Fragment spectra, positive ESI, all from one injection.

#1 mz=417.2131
[(116.071 230) <C5H10NO2+>, (120.081 396) <C8H10N+>, (127.087 843) <C6H11N2O+>, (155.082 1000) <C7H11N2O2+>, (263.139 101) <C14H19N2O3+ (loss of C7H10N2O2)>, (274.155 134) <C15H20N3O2+ (loss of C6H9NO3)>, (302.150 316) <C16H20N3O3+ (loss of C5H9NO2)>, (417.214 45) <C21H29N4O5+ (precursor)>]
Identity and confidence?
C21H29N4O5+; most likely C21H28N4O5 as [M+H]+. No structure assigned. Class: Polypeptides. Observed at 142 s.
Structure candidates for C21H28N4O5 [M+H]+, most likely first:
NCC(=O)N1CCCC1C(=O)NC(Cc1ccccc1)C(=O)N1CCCC1C(=O)O (in silico), p=0.21
not listed, p=0.79

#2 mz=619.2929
[(84.045 26), (86.097 35), (98.060 43) <C5H8NO+>, (104.053 42) <C4H10NS+>, (120.081 38), (126.055 64) <C6H8NO2+>, (130.050 56) <C5H8NO3+>, (147.077 225) <C5H11N2O3+>, (167.118 22), (185.092 32), (195.114 53) <C10H15N2O2+>, (206.101 31), (227.103 61) <C10H15N2O4+>, (244.129 574) <C10H18N3O4+>, (251.121 88) <C13H19N2OS+>, (279.117 47), (324.156 36), (341.182 1000) <C15H25N4O5+>, (350.171 55) <C17H24N3O5+>]
What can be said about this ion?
C29H43N6O7S+; most likely C29H42N6O7S as [M+H]+. No structure assigned. Class: Polypeptides. Observed at 141 s.
Structure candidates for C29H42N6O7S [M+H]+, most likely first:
CSCCC(N)C(=O)NC(Cc1ccccc1)C(=O)N1CCCC1C(=O)N1CCCC1C(=O)NC(CCC(N)=O)C(=O)O (in silico), p=0.22
not listed, p=0.78

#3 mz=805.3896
[(84.045 43) <C4H6NO+>, (98.060 58) <C5H8NO+>, (101.071 64) <C4H9N2O+>, (104.053 33), (115.087 82) <C5H11N2O+>, (118.086 45) <C5H12NO2+>, (120.081 37), (126.055 64) <C6H8NO2+>, (167.118 22), (195.113 50), (198.088 25), (198.124 57) <C9H16N3O2+>, (206.099 43), (216.098 26), (226.119 214) <C10H16N3O3+>, (251.121 119), (279.116 62), (305.160 31), (313.150 45), (315.165 69), (316.150 20), (323.172 80), (333.177 21), (410.203 31), (412.218 26), (428.213 64), (430.229 105), (527.283 1000), (805.398 23) <C37H57N8O10S+ (precursor)>]
Identity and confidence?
C37H57N8O10S+; most likely C37H56N8O10S as [M+H]+. No structure assigned. Observed at 141 s.
Structure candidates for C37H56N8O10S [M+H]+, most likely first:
CSCCC(N)C(=O)NC(Cc1ccccc1)C(=O)N1CCCC1C(=O)N1CCCC1C(=O)NC(CCC(N)=O)C(=O)NC(CO)C(=O)NC(C(=O)O)C(C)C (in silico), p=0.19
not listed, p=0.81

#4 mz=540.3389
[(86.097 525) <C5H12N+>, (98.060 202) <C5H8NO+>, (126.055 192) <C6H8NO2+>, (167.118 32), (167.154 20), (183.149 892) <C10H19N2O+>, (195.113 76) <C10H15N2O2+>, (211.144 809) <C11H19N2O2+>, (215.139 56) <C10H19N2O3+>, (229.155 22), (233.149 60) <C10H21N2O4+>, (308.197 169) <C16H26N3O3+>, (312.191 98) <C15H26N3O4+>, (326.207 30), (330.202 282) <C15H28N3O5+>, (393.287 43) <C21H37N4O3+ (loss of C5H9NO4)>, (409.246 31), (421.281 95) <C22H37N4O4+ (loss of C4H9NO3)>, (427.255 1000) <C20H35N4O6+ (loss of C6H11NO)>, (522.328 23), (540.339 302) <C26H46N5O7+ (precursor)>]
What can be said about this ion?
C26H46N5O7+; most likely C26H45N5O7 as [M+H]+. No structure assigned. Class: Polypeptides. Observed at 149 s.
Structure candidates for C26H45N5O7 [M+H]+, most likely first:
CCC(C)C(N)C(=O)N1CCCC1C(=O)N1CCCC1C(=O)NC(CC(C)C)C(=O)NC(C(=O)O)C(C)O, p=0.46
CCC(C)C(N)C(=O)N1CCCC1C(=O)N1CCCC1C(=O)NC(C(=O)NC(C(=O)O)C(C)O)C(C)CC (in silico), p=0.04
CC(C)CC(N)C(=O)N1CCCC1C(=O)N1CCCC1C(=O)NC(CC(C)C)C(=O)NC(C(=O)O)C(C)O (in silico), p=0.03
not listed, p=0.47

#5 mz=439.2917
[(86.097 92) <C5H12N+>, (116.071 46) <C5H10NO2+>, (183.149 289) <C10H19N2O+>, (211.144 194) <C11H19N2O2+>, (229.155 1000) <C11H21N2O3+>, (324.228 48) <C17H30N3O3+ (loss of C5H9NO2)>, (439.292 63) <C22H39N4O5+ (precursor)>]
What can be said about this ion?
C22H39N4O5+; most likely C22H38N4O5 as [M+H]+. No structure assigned. Class: Polypeptides. Observed at 154 s.
Structure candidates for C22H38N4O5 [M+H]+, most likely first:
CC(C)CC(N)C(=O)N1CCCC1C(=O)N1CCCC1C(=O)NC(CC(C)C)C(=O)O, p=0.13
CCC(C)C(N)C(=O)N1CCCC1C(=O)N1CCCC1C(=O)NC(CC(C)C)C(=O)O (in silico), p=0.06
CCC(C)C(N)C(=O)N1CCCC1C(=O)N1CCCC1C(=O)NC(C(=O)O)C(C)CC (in silico), p=0.05
CCC(C)C(NC(=O)C1CCCN1C(=O)C1CCCN1C(=O)C(N)CC(C)C)C(=O)O (in silico), p=0.04
not listed, p=0.72

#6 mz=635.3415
[(86.097 199) <C5H12N+>, (98.060 35), (110.071 26), (126.055 51) <C6H8NO2+>, (140.068 21), (167.118 23), (181.097 26), (183.149 51) <C10H19N2O+>, (195.113 42) <C10H15N2O2+>, (199.109 53) <C9H15N2O3+>, (209.092 21), (211.144 71) <C11H19N2O2+>, (217.119 551) <C9H17N2O4+>, (294.181 27), (296.160 116) <C14H22N3O4+>, (314.171 1000) <C14H24N3O5+>, (391.234 51), (419.231 53), (427.254 79) <C20H35N4O6+>, (617.331 42) <C30H45N6O8+ (loss of H2O)>]
What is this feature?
C30H47N6O9+; most likely C30H46N6O9 as [M+H]+. No structure assigned. Class: Polypeptides. Observed at 143 s.
Structure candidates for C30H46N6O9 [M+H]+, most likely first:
CC(C)CC(NC(=O)C1CCCN1C(=O)C1CCC(=O)N1)C(=O)N1CCCC1C(=O)N1CCCC1C(=O)NC(C(=O)O)C(C)O (in silico), p=0.13
CCC(C)C(NC(=O)C1CCCN1C(=O)C1CCC(=O)N1)C(=O)N1CCCC1C(=O)N1CCCC1C(=O)NC(C(=O)O)C(C)O (in silico), p=0.03
not listed, p=0.84

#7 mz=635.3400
[(86.097 208) <C5H12N+>, (98.060 40) <C5H8NO+>, (126.055 56) <C6H8NO2+>, (167.118 21), (181.097 24), (183.149 60) <C10H19N2O+>, (195.113 55) <C10H15N2O2+>, (199.108 57) <C9H15N2O3+>, (211.107 37), (211.144 55) <C11H19N2O2+>, (217.119 555) <C9H17N2O4+>, (229.155 55) <C11H21N2O3+>, (230.159 34), (257.113 42) <C11H17N2O5+>, (258.116 20), (268.166 24), (296.161 134) <C14H22N3O4+>, (314.171 1000) <C14H24N3O5+>, (391.234 49), (419.228 44), (427.255 70) <C20H35N4O6+>, (617.329 52) <C30H45N6O8+ (loss of H2O)>]
Best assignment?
C30H47N6O9+; most likely C30H46N6O9 as [M+H]+. No structure assigned. Class: Polypeptides. Observed at 146 s.
Structure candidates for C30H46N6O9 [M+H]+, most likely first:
CC(C)CC(NC(=O)C1CCCN1C(=O)C1CCC(=O)N1)C(=O)N1CCCC1C(=O)N1CCCC1C(=O)NC(C(=O)O)C(C)O (in silico), p=0.13
CCC(C)C(NC(=O)C1CCCN1C(=O)C1CCC(=O)N1)C(=O)N1CCCC1C(=O)N1CCCC1C(=O)NC(C(=O)O)C(C)O (in silico), p=0.03
not listed, p=0.84

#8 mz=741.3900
[(86.097 115) <C5H12N+>, (115.087 48) <C5H11N2O+>, (120.081 285) <C8H10N+>, (127.087 195) <C6H11N2O+>, (133.061 78) <C4H9N2O3+>, (155.082 695) <C7H11N2O2+>, (165.066 76) <C8H9N2O2+>, (183.149 658) <C10H19N2O+>, (188.143 130) <C13H18N+>, (211.145 70) <C11H19N2O2+>, (213.088 135), (217.134 238) <C13H17N2O+>, (229.155 24), (230.114 1000) <C9H16N3O4+>, (240.171 148) <C12H22N3O2+>, (245.129 104) <C14H17N2O2+>, (250.155 24), (252.134 223) <C12H18N3O3+>, (257.129 24), (268.166 54) <C13H22N3O3+>, (284.141 88), (285.195 113), (302.150 89) <C16H20N3O3+>, (313.191 23), (337.223 508), (365.219 224), (370.215 48), (371.209 49), (399.206 49) <C26H27N2O2+>, (467.268 29), (484.292 353), (497.275 25), (512.287 423), (594.329 75) <C32H44N5O6+ (loss of C4H9N3O3)>, (724.365 69) <C36H50N7O9+ (loss of NH3)>, (741.394 936) <C36H53N8O9+ (precursor)>]
Which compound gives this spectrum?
C36H53N8O9+; most likely C36H52N8O9 as [M+H]+. No structure assigned. Observed at 154 s.
Structure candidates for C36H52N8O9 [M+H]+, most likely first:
CCC(C)C(NC(=O)C1CCCN1C(=O)CNC(=O)C1CCCN1C(=O)C(N)Cc1ccccc1)C(=O)N1CCCC1C(=O)NC(CC(N)=O)C(=O)O, p=0.48
not listed, p=0.52

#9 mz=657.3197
[(86.097 26) <C5H12N+>, (98.061 7), (118.086 6), (183.149 9), (199.109 7), (201.088 20), (211.144 9), (215.139 6), (227.103 10), (233.128 18) <C13H17N2O2+>, (235.106 6), (274.152 35) <C13H21N3NaO2+>, (298.140 20) <C13H20N3O5+>, (298.174 7), (316.163 22), (336.153 10), (344.159 8), (362.169 34), (369.214 8), (397.211 10), (427.255 8), (428.259 30), (429.259 44), (441.208 6), (459.221 108), (484.287 8), (510.269 20), (544.276 7), (556.188 9), (556.274 281) <C26H39N5NaO7+ (loss of C4H7NO2)>, (595.322 144) <C29H44N6NaO6+ (loss of CH2O3)>, (613.295 29) <C28H42N6NaO8+ (loss of C2H4O)>, (639.311 40) <C30H44N6NaO8+ (loss of H2O)>, (657.322 1000) <C30H46N6NaO9+ (precursor)>]
Best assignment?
C30H46N6NaO9+; most likely C30H46N6O9 as [M+Na]+. No structure assigned. Class: Polypeptides. Observed at 147 s.
Structure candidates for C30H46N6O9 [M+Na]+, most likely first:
CC(C)CC(NC(=O)C1CCCN1C(=O)C1CCC(=O)N1)C(=O)N1CCCC1C(=O)N1CCCC1C(=O)NC(C(=O)O)C(C)O (in silico), p=0.13
CCC(C)C(NC(=O)C1CCCN1C(=O)C1CCC(=O)N1)C(=O)N1CCCC1C(=O)N1CCCC1C(=O)NC(C(=O)O)C(C)O (in silico), p=0.07
not listed, p=0.80

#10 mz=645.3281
[(84.045 34), (86.097 769) <C5H12N+>, (102.055 34), (104.053 854) <C4H10NS+>, (118.087 35), (129.102 33), (153.102 109) <C8H13N2O+>, (169.134 30), (171.113 65) <C8H15N2O2+>, (172.115 79) <C9H18NS+>, (175.108 70) <C7H15N2O3+>, (181.097 283) <C9H13N2O2+>, (199.108 162) <C9H15N2O3+>, (201.106 107) <C9H17N2OS+>, (207.100 111) <C10H13N3O2+•>, (209.092 283) <C10H13N2O3+>, (217.137 662) <C10H21N2OS+>, (227.103 81) <C10H15N2O4+>, (229.101 103), (245.132 115), (246.124 77) <C13H16N3O2+>, (264.134 46) <C13H18N3O3+>, (288.192 100) <C13H26N3O4+>, (302.152 44), (340.133 1000), (342.185 29), (358.144 107) <C15H24N3O5S+>, (419.232 41), (425.222 406), (443.231 26), (453.217 166), (471.228 84) <C21H35N4O6S+ (loss of C7H14N2O3)>, (510.238 118) <C23H36N5O6S+ (loss of C5H13NO3)>, (528.250 31), (627.319 32), (645.329 115) <C28H49N6O9S+ (precursor)>]
What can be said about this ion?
C28H49N6O9S+; most likely C28H48N6O9S as [M+H]+. No structure assigned. Class: Polypeptides. Observed at 150 s.
Structure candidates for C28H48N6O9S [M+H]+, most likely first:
CCC(C)C(NC(=O)C(CCSC)NC(=O)C1CCCN1C(=O)C(N)CCC(=O)O)C(=O)NCC(=O)NC(C(=O)O)C(C)C, p=0.30
CSCCC(NC(=O)C1CCCN1C(=O)C(N)CCC(=O)O)C(=O)NC(CC(C)C)C(=O)NCC(=O)NC(C(=O)O)C(C)C (in silico), p=0.06
not listed, p=0.64

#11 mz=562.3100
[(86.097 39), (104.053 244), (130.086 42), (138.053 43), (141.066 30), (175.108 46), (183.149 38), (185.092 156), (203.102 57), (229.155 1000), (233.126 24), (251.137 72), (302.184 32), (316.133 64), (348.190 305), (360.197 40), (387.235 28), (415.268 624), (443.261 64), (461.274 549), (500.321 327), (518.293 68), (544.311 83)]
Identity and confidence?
Unknown. Observed at 145 s.

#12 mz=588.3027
[(118.086 24), (120.081 67) <C8H10N+>, (183.113 76) <C9H15N2O2+>, (199.108 437) <C9H15N2O3+>, (217.134 256) <C13H17N2O+>, (227.103 599) <C10H15N2O4+>, (229.118 230) <C10H17N2O4+>, (245.131 111), (247.129 51) <C10H19N2O5+>, (326.171 53) <C15H24N3O5+>, (344.182 1000) <C15H26N3O6+>, (471.224 21), (491.250 47) <C24H35N4O7+ (loss of C5H7NO)>, (588.302 98) <C29H42N5O8+ (precursor)>]
Annotation?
C29H42N5O8+; most likely C29H41N5O8 as [M+H]+. No structure assigned. Class: Polypeptides. Observed at 154 s.
Structure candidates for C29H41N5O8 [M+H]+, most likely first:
CC(C)C(NC(=O)C(CCC(=O)O)NC(=O)C1CCCN1C(=O)C(Cc1ccccc1)NC(=O)C1CCCN1)C(=O)O (in silico), p=0.18
CC(C)C(NC(=O)C(CCC(=O)O)NC(=O)C1CCCN1C(=O)C1CCCN1C(=O)C(N)Cc1ccccc1)C(=O)O (in silico), p=0.03
not listed, p=0.79

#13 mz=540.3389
[(86.097 551) <C5H12N+>, (98.060 253) <C5H8NO+>, (126.055 232) <C6H8NO2+>, (167.118 41) <C9H15N2O+>, (167.155 22), (183.149 981) <C10H19N2O+>, (195.113 87) <C10H15N2O2+>, (211.144 878) <C11H19N2O2+>, (215.139 65) <C10H19N2O3+>, (229.155 31), (233.150 71) <C10H21N2O4+>, (308.196 177) <C16H26N3O3+>, (312.191 110) <C15H26N3O4+>, (326.207 39), (330.202 299) <C15H28N3O5+>, (393.286 42), (409.245 34), (421.281 89) <C22H37N4O4+ (loss of C4H9NO3)>, (427.255 1000) <C20H35N4O6+ (loss of C6H11NO)>, (522.330 26), (540.338 294) <C26H46N5O7+ (precursor)>]
Best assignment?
C26H46N5O7+; most likely C26H45N5O7 as [M+H]+. No structure assigned. Observed at 143 s.
Structure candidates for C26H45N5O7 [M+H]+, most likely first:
CCC(C)C(N)C(=O)N1CCCC1C(=O)N1CCCC1C(=O)NC(CC(C)C)C(=O)NC(C(=O)O)C(C)O, p=0.46
CCC(C)C(N)C(=O)N1CCCC1C(=O)N1CCCC1C(=O)NC(C(=O)NC(C(=O)O)C(C)O)C(C)CC (in silico), p=0.04
CC(C)CC(N)C(=O)N1CCCC1C(=O)N1CCCC1C(=O)NC(CC(C)C)C(=O)NC(C(=O)O)C(C)O (in silico), p=0.03
not listed, p=0.47

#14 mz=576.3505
[(86.097 87) <C5H12N+>, (110.071 729) <C5H8N3+>, (116.071 308) <C5H10NO2+>, (138.066 108) <C6H8N3O+>, (166.061 32), (178.134 288) <C10H16N3+>, (183.149 761) <C10H19N2O+>, (206.129 74) <C11H16N3O+>, (211.144 945) <C11H19N2O2+>, (223.156 813) <C11H19N4O+>, (229.155 73) <C11H21N2O3+>, (234.124 37), (251.150 1000) <C12H19N4O2+>, (324.229 30), (326.207 522) <C16H28N3O4+>, (433.293 25), (439.293 41), (461.287 178) <C23H37N6O4+ (loss of C5H9NO2)>, (576.351 291) <C28H46N7O6+ (precursor)>]
Annotation?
C28H46N7O6+; most likely C28H45N7O6 as [M+H]+. No structure assigned. Class: Polypeptides. Observed at 143 s.
Structure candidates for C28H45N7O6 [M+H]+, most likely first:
CC(C)CC(NC(=O)C1CCCN1C(=O)C(CC(C)C)NC(=O)C(N)Cc1cnc[nH]1)C(=O)N1CCCC1C(=O)O, p=0.30
CC(C)CC(N)C(=O)NC(Cc1cnc[nH]1)C(=O)N1CCCC1C(=O)NC(CC(C)C)C(=O)N1CCCC1C(=O)O (in silico), p=0.04
not listed, p=0.66

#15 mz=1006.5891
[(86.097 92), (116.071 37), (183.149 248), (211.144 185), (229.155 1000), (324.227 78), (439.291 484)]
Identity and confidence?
Unassigned. Observed at 153 s.

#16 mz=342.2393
[(84.045 36), (86.097 551) <C5H12N+>, (118.086 103), (132.102 218) <C6H14NO2+>, (183.114 142), (183.149 1000) <C10H19N2O+ (loss of C7H13NO3)>, (197.129 58), (211.144 570) <C11H19N2O2+ (loss of C6H13NO2)>, (229.155 990) <C11H21N2O3+ (loss of C6H11NO)>, (245.186 135), (342.239 363) <C17H32N3O4+ (precursor)>]
Identity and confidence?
C17H31N3O4, [M+H]+: diprotin A or an isomer (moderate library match). CCC(C)C(N)C(=O)N1CCCC1C(=O)NC(C(=O)O)C(C)CC. Observed at 145 s.

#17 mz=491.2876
[(86.097 135) <C5H12N+>, (116.071 34), (136.076 47) <C8H10NO+>, (182.081 23), (185.165 111) <C10H21N2O+>, (213.160 50) <C11H21N2O2+>, (263.139 47) <C14H19N2O3+>, (279.134 1000) <C14H19N2O4+>]
Best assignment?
C25H39N4O6+; most likely C25H38N4O6 as [M+H]+. No structure assigned. Observed at 135 s.
Structure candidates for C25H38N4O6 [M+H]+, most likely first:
CCC(C)C(NC(=O)C(N)C(C)C)C(=O)N1CCCC1C(=O)NC(Cc1ccc(O)cc1)C(=O)O (in silico), p=0.05
CC(C)CC(N)C(=O)NC(C(=O)N1CCCC1C(=O)NC(Cc1ccc(O)cc1)C(=O)O)C(C)C (in silico), p=0.03
CCC(C)C(N)C(=O)NC(C(=O)N1CCCC1C(=O)NC(Cc1ccc(O)cc1)C(=O)O)C(C)C (in silico), p=0.03
CC(C)CC(NC(=O)C(N)C(C)C)C(=O)N1CCCC1C(=O)NC(Cc1ccc(O)cc1)C(=O)O (in silico), p=0.03
not listed, p=0.86

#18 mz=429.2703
[(86.097 1000) <C5H12N+>, (157.097 739) <C7H13N2O2+>, (183.149 370) <C10H19N2O+>, (185.092 574) <C8H13N2O3+>, (211.144 173) <C11H19N2O2+>, (229.155 52) <C11H21N2O3+>, (245.186 192) <C12H25N2O3+ (loss of C8H12N2O3)>, (280.165 70) <C14H22N3O3+ (loss of C6H15NO3)>, (298.176 289) <C14H24N3O4+ (loss of C6H13NO2)>, (342.239 111) <C17H32N3O4+ (loss of C3H5NO2)>, (429.270 273) <C20H37N4O6+ (precursor)>]
Which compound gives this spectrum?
C20H37N4O6+; most likely C20H36N4O6 as [M+H]+. No structure assigned. Observed at 142 s.

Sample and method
Listed for the study as a whole: Pseudomonas, Bacillus
Mass spectrometer: Q Exactive
Time: 96 h
Medium: LB agar
Study: Pseud Bac timecourse 2
